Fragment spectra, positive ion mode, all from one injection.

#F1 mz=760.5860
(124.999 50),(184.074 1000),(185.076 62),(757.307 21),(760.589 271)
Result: Level 3: PC 34:1 | C42H82NO8P | [M+H]+. RT = 442 s.
Peaks:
  m/z 760.589 C42H83NO8P+ (precursor)
  m/z 184.074 C5H15NO4P+

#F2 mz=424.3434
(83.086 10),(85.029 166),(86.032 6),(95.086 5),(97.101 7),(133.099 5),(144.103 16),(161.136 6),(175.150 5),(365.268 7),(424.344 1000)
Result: The ion is C25H46NO4+. Class: Fatty Acyls. RT = 443 s.
Peaks:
  m/z 424.344 C25H46NO4+ (precursor)
  m/z 144.103 C7H14NO2+
  m/z 97.101 C7H13+
  m/z 85.029 C4H5O2+
  m/z 83.086 C6H11+

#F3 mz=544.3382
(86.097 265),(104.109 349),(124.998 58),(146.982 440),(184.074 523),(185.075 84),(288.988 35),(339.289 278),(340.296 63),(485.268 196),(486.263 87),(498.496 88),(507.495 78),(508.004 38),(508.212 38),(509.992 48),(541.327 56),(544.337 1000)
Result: The ion is C26H52NNaO7P+. Class: Glycerophospholipids. RT = 445 s.
Peaks:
  m/z 544.337 C26H52NNaO7P+ (precursor)
  m/z 486.263 C22H42NNaO7P+ (C4H10 lost)
  m/z 485.268 C23H43NaO7P+ (C3H9N lost)
  m/z 146.982 C2H5NaO4P+
  m/z 86.097 C5H12N+

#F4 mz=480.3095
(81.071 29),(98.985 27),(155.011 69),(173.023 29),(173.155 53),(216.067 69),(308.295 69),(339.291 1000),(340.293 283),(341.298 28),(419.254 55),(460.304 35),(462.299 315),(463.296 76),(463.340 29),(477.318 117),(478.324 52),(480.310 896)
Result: lysophosphatidylethanolamine; LPE 18:1; C23H46NO7P; [M+H]+. RT = 447 s.
Peaks:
  m/z 480.310 C23H47NO7P+ (precursor)
  m/z 462.299 C23H45NO6P+ (H2O lost)
  m/z 339.291 C21H39O3+ (C2H8NO4P lost)
  m/z 308.295 C20H38NO+ (C3H9O6P lost)
  m/z 173.155 C10H21O2+
  m/z 155.011 C3H8O5P+

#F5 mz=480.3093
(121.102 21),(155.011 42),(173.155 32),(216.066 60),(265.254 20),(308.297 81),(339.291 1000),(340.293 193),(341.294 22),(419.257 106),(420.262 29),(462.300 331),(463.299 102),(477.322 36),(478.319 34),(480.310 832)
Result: Fragments are those of a lysophosphatidylethanolamine. Mass fits LPE 18:1, C23H46NO7P, as [M+H]+. RT = 448 s.
Peaks:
  m/z 480.310 C23H47NO7P+ (precursor)
  m/z 462.300 C23H45NO6P+ (H2O lost)
  m/z 419.257 C21H40O6P+ (C2H7NO lost)
  m/z 339.291 C21H39O3+ (C2H8NO4P lost)
  m/z 308.297 C20H38NO+ (C3H9O6P lost)
  m/z 155.011 C3H8O5P+

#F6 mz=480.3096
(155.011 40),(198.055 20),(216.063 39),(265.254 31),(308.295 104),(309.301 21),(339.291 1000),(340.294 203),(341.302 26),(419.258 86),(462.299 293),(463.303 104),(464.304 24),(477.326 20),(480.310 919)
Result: LPE 18:1, C23H46NO7P, [M+H]+; lysophosphatidylethanolamine by its class-specific fragments. RT = 449 s.
Peaks:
  m/z 480.310 C23H47NO7P+ (precursor)
  m/z 462.299 C23H45NO6P+ (H2O lost)
  m/z 419.258 C21H40O6P+ (C2H7NO lost)
  m/z 339.291 C21H39O3+ (C2H8NO4P lost)
  m/z 308.295 C20H38NO+ (C3H9O6P lost)
  m/z 155.011 C3H8O5P+

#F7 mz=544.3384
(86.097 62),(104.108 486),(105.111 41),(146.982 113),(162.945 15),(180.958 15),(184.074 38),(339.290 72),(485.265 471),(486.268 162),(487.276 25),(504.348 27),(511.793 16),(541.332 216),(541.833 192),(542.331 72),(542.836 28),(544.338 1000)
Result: Ion C26H52NNaO7P+, likely [M+Na]+ of C26H52NO7P; structure open. Class: Glycerophospholipids. RT = 453 s.
Peaks:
  m/z 544.338 C26H52NNaO7P+ (precursor)
  m/z 485.265 C23H43NaO7P+ (C3H9N lost)
  m/z 146.982 C2H5NaO4P+
  m/z 104.108 C5H14NO+
  m/z 86.097 C5H12N+

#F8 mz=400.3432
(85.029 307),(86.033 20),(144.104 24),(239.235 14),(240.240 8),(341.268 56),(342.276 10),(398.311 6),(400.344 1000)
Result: CAR 16:0, C23H45NO4, [M+H]+; acylcarnitine by its class-specific fragments. RT = 459 s.
Peaks:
  m/z 400.344 C23H46NO4+ (precursor)
  m/z 341.268 C20H37O4+ (C3H9N lost)
  m/z 85.029 C4H5O2+

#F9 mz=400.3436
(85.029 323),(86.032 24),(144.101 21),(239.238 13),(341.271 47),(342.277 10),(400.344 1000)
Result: CAR 16:0, C23H45NO4, [M+H]+; acylcarnitine by its class-specific fragments. RT = 461 s.
Peaks:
  m/z 400.344 C23H46NO4+ (precursor)
  m/z 341.271 C20H37O4+ (C3H9N lost)
  m/z 239.238 C16H31O+ (C7H15NO3 lost)
  m/z 85.029 C4H5O2+

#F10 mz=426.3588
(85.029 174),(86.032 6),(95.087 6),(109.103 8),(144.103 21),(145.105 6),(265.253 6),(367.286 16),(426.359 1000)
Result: The ion is C25H48NO4+. Class: Fatty Acyls. RT = 472 s.
Peaks:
  m/z 426.359 C25H48NO4+ (precursor)
  m/z 367.286 C22H39O4+ (C3H9N lost)
  m/z 144.103 C7H14NO2+
  m/z 85.029 C4H5O2+

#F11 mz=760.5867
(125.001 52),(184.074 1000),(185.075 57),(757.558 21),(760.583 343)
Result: Fragments are those of a phosphatidylcholine. Mass fits PC 34:1, C42H82NO8P, as [M+H]+. RT = 476 s.
Peaks:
  m/z 760.583 C42H83NO8P+ (precursor)
  m/z 184.074 C5H15NO4P+
  m/z 125.001 C2H6O4P+

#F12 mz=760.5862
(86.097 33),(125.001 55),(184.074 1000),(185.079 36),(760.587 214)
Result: [M+H]+ of PC 34:1, C42H82NO8P (rule-based lipid annotation). RT = 479 s.
Peaks:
  m/z 760.587 C42H83NO8P+ (precursor)
  m/z 184.074 C5H15NO4P+
  m/z 125.001 C2H6O4P+

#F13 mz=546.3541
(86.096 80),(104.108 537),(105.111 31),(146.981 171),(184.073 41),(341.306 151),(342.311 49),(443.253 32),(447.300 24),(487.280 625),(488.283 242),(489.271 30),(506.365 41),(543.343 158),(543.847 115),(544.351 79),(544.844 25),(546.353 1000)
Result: Lipid LPC 18:0 (C26H54NO7P, [M+Na]+); chains and positions are not fixed. RT = 491 s.
Peaks:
  m/z 546.353 C26H54NNaO7P+ (precursor)
  m/z 506.365 C26H53NO6P+ (HNaO lost)
  m/z 487.280 C23H45NaO7P+ (C3H9N lost)
  m/z 443.253 C21H41NaO6P+ (C5H13NO lost)
  m/z 341.306 C21H41O3+
  m/z 146.981 C2H5NaO4P+
  m/z 104.108 C5H14NO+
  m/z 86.096 C5H12N+

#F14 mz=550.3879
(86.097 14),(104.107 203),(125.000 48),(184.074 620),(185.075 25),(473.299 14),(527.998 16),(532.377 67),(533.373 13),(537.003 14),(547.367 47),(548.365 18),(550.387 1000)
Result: Level 3: LPC 20:1 | C28H56NO7P | [M+H]+. RT = 504 s.
Peaks:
  m/z 550.387 C28H57NO7P+ (precursor)
  m/z 532.377 C28H55NO6P+ (H2O lost)
  m/z 184.074 C5H15NO4P+
  m/z 125.000 C2H6O4P+
  m/z 104.107 C5H14NO+

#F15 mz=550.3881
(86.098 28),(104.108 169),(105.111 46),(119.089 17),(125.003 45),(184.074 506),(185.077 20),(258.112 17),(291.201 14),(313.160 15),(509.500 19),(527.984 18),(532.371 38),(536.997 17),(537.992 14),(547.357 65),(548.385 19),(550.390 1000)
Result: lysophosphatidylcholine; LPC 20:1; C28H56NO7P; [M+H]+. Double-bond position and branching are not determined. RT = 505 s.
Peaks:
  m/z 184.074 C5H15NO4P+
  m/z 104.108 C5H14NO+
  m/z 86.098 C5H12N+

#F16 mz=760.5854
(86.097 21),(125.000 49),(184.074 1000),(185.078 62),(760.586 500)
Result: Fragments are those of a phosphatidylcholine. Mass fits PC 34:1, C42H82NO8P, as [M+H]+. RT = 513 s.
Peaks:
  m/z 760.586 C42H83NO8P+ (precursor)
  m/z 184.074 C5H15NO4P+
  m/z 125.000 C2H6O4P+

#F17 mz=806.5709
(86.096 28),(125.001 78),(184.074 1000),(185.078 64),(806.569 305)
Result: PC 38:6, C46H80NO8P, [M+H]+; phosphatidylcholine by its class-specific fragments. RT = 535 s.
Peaks:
  m/z 806.569 C46H81NO8P+ (precursor)
  m/z 184.074 C5H15NO4P+
  m/z 125.001 C2H6O4P+

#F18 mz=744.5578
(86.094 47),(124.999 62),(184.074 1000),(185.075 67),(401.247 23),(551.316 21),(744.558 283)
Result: The ion is C41H79NO8P+. Class: Glycerophospholipids. RT = 536 s.
Peaks:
  m/z 744.558 C41H79NO8P+ (precursor)
  m/z 184.074 C5H15NO4P+

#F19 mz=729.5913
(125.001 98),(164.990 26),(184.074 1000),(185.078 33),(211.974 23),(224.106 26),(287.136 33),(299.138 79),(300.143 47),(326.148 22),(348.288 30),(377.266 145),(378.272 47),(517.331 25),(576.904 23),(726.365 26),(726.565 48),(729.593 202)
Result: Level 3: SM 36:2;O2 | C41H81N2O6P | [M+H]+. RT = 537 s.
Peaks:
  m/z 729.593 C41H82N2O6P+ (precursor)
  m/z 299.138 C10H24N2O6P+
  m/z 184.074 C5H15NO4P+
  m/z 125.001 C2H6O4P+

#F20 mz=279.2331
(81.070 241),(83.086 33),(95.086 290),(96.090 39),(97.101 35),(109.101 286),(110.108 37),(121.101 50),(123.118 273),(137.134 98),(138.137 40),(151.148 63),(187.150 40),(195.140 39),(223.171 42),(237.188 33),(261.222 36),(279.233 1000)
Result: The ion is C18H31O2+. Class: Fatty Acyls. RT = 539 s.
Peaks:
  m/z 279.233 C18H31O2+ (precursor)
  m/z 261.222 C18H29O+ (H2O lost)
  m/z 237.188 C15H25O2+ (C3H6 lost)
  m/z 223.171 C14H23O2+ (C4H8 lost)
  m/z 195.140 C12H19O2+ (C6H12 lost)
  m/z 123.118 C9H15+ (C9H16O2 lost)
  m/z 121.101 C9H13+ (C9H18O2 lost)
  m/z 109.101 C8H13+ (C10H18O2 lost)
  m/z 97.101 C7H13+ (C11H18O2 lost)
  m/z 95.086 C7H11+ (C11H20O2 lost)
  m/z 83.086 C6H11+ (C12H20O2 lost)
  m/z 81.070 C6H9+ (C12H22O2 lost)

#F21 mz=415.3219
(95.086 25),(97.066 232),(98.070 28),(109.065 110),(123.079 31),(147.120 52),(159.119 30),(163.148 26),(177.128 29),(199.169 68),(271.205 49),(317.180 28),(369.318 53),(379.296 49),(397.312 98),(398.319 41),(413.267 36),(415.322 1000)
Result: The ion is C27H43O3+. Class: Steroids and steroid derivatives. RT = 543 s.
Structure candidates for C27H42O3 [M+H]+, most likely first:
  5% C=C(CC(O)C(C)C1CCC2C3CCC4=CC(=O)CCC4(C)C3CCC12C)C(C)O
  4% CC1CC(C)OC(C(C)C2CCC3C4CCC5=CC(=O)CCC5(C)C4CCC23C)O1
  4% CC(CCCC(C)C1CCC2C3CCC4=CC(=O)CCC4(C)C3CCC12C)=C(O)O
  3% CC(CO)CCCC(C)C1C(=O)CC2C3CCC4=CC(=O)CCC4(C)C3CCC21C
  84% not listed
Peaks:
  m/z 415.322 C27H43O3+ (precursor)
  m/z 398.319 C27H42O2+•
  m/z 397.312 C27H41O2+ (H2O lost)
  m/z 369.318 C26H41O+ (CH2O2 lost)
  m/z 199.169 C12H23O2+
  m/z 177.128 C12H17O+
  m/z 109.065 C7H9O+
  m/z 97.066 C6H9O+
  m/z 95.086 C7H11+

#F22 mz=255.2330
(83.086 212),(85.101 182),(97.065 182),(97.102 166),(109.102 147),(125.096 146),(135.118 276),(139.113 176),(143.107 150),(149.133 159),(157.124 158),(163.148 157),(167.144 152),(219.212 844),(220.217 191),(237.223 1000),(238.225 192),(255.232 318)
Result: The ion is C16H31O2+. RT = 557 s.
Peaks:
  m/z 255.232 C16H31O2+ (precursor)
  m/z 237.223 C16H29O+ (H2O lost)
  m/z 219.212 C16H27+ (2 H2O lost)
  m/z 167.144 C11H19O+ (C5H12O lost)
  m/z 157.124 C9H17O2+ (C7H14 lost)
  m/z 143.107 C8H15O2+ (C8H16 lost)
  m/z 139.113 C9H15O+ (C7H16O lost)
  m/z 135.118 C10H15+ (C6H16O2 lost)
  m/z 125.096 C8H13O+ (C8H18O lost)
  m/z 109.102 C8H13+ (C8H18O2 lost)
  m/z 97.102 C7H13+ (C9H18O2 lost)
  m/z 97.065 C6H9O+ (C10H22O lost)
  m/z 85.101 C6H13+ (C10H18O2 lost)
  m/z 83.086 C6H11+ (C10H20O2 lost)

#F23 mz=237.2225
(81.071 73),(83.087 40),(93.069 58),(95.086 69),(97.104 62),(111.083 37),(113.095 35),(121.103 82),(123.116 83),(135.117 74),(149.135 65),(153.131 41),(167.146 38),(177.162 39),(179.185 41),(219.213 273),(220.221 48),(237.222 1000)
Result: The ion is C16H29O+. RT = 557 s.
Structure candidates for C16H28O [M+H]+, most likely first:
  19% Ambroxide, CC1(C)CCCC2(C)C1CCC1(C)OCCC12
  81% not listed
Peaks:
  m/z 237.222 C16H29O+ (precursor)
  m/z 219.213 C16H27+ (H2O lost)
  m/z 135.117 C10H15+ (C6H14O lost)
  m/z 95.086 C7H11+ (C9H18O lost)
  m/z 93.069 C7H9+ (C9H20O lost)
  m/z 81.071 C6H9+ (C10H20O lost)

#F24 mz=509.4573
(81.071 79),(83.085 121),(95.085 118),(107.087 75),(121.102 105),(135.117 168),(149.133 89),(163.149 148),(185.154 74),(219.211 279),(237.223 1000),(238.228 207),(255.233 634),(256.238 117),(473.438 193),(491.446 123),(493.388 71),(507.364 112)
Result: The ion is C32H61O4+. RT = 558 s.
Peaks:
  m/z 491.446 C32H59O3+ (H2O lost)
  m/z 473.438 C32H57O2+ (2 H2O lost)
  m/z 255.233 C16H31O2+
  m/z 237.223 C16H29O+
  m/z 219.211 C16H27+
  m/z 185.154 C11H21O2+
  m/z 163.149 C12H19+
  m/z 149.133 C11H17+
  m/z 135.117 C10H15+
  m/z 121.102 C9H13+
  m/z 107.087 C8H11+
  m/z 95.085 C7H11+
  m/z 83.085 C6H11+
  m/z 81.071 C6H9+

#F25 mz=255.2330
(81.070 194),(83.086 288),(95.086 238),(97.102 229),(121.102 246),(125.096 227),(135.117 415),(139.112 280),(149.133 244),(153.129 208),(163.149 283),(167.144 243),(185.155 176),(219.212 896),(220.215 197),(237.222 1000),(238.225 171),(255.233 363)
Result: The ion is C16H31O2+. RT = 559 s.
Peaks:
  m/z 255.233 C16H31O2+ (precursor)
  m/z 237.222 C16H29O+ (H2O lost)
  m/z 219.212 C16H27+ (2 H2O lost)
  m/z 185.155 C11H21O2+ (C5H10 lost)
  m/z 167.144 C11H19O+ (C5H12O lost)
  m/z 153.129 C10H17O+ (C6H14O lost)
  m/z 139.112 C9H15O+ (C7H16O lost)
  m/z 135.117 C10H15+ (C6H16O2 lost)
  m/z 125.096 C8H13O+ (C8H18O lost)
  m/z 121.102 C9H13+ (C7H18O2 lost)
  m/z 97.102 C7H13+ (C9H18O2 lost)
  m/z 95.086 C7H11+ (C9H20O2 lost)
  m/z 83.086 C6H11+ (C10H20O2 lost)
  m/z 81.070 C6H9+ (C10H22O2 lost)

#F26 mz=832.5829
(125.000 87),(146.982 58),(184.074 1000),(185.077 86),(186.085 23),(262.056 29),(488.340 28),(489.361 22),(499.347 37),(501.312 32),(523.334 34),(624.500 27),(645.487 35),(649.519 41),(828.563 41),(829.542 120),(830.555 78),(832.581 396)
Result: Ion C48H83NO8P+, likely [M+H]+ of C48H82NO8P; structure open. Class: Glycerophospholipids. RT = 560 s.
Peaks:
  m/z 832.581 C48H83NO8P+ (precursor)
  m/z 184.074 C5H15NO4P+
  m/z 125.000 C2H6O4P+

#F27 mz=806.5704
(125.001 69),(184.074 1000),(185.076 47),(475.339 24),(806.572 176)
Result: Level 3: PC 38:6 | C46H80NO8P | [M+H]+. RT = 565 s.
Peaks:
  m/z 806.572 C46H81NO8P+ (precursor)
  m/z 184.074 C5H15NO4P+
  m/z 125.001 C2H6O4P+

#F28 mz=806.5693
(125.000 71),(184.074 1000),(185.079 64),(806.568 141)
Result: Fragments are those of a phosphatidylcholine. Mass fits PC 38:6, C46H80NO8P, as [M+H]+. Only the total of carbons and double bonds is known. RT = 567 s.
Peaks:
  m/z 806.568 C46H81NO8P+ (precursor)
  m/z 184.074 C5H15NO4P+
  m/z 125.000 C2H6O4P+

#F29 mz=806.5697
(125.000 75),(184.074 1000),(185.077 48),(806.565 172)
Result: Lipid PC 38:6 (C46H80NO8P, [M+H]+); chains and positions are not fixed. RT = 568 s.
Peaks:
  m/z 806.565 C46H81NO8P+ (precursor)
  m/z 184.074 C5H15NO4P+
  m/z 125.000 C2H6O4P+

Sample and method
Organism: Homo sapiens
Acquired on: maXis 4G
Preparation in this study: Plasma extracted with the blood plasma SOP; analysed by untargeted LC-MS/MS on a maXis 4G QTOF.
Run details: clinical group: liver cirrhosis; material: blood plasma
Study: Nobel twin study blood plasma
Keywords: blood, serum, twins, NAFLD, Cirrhosis
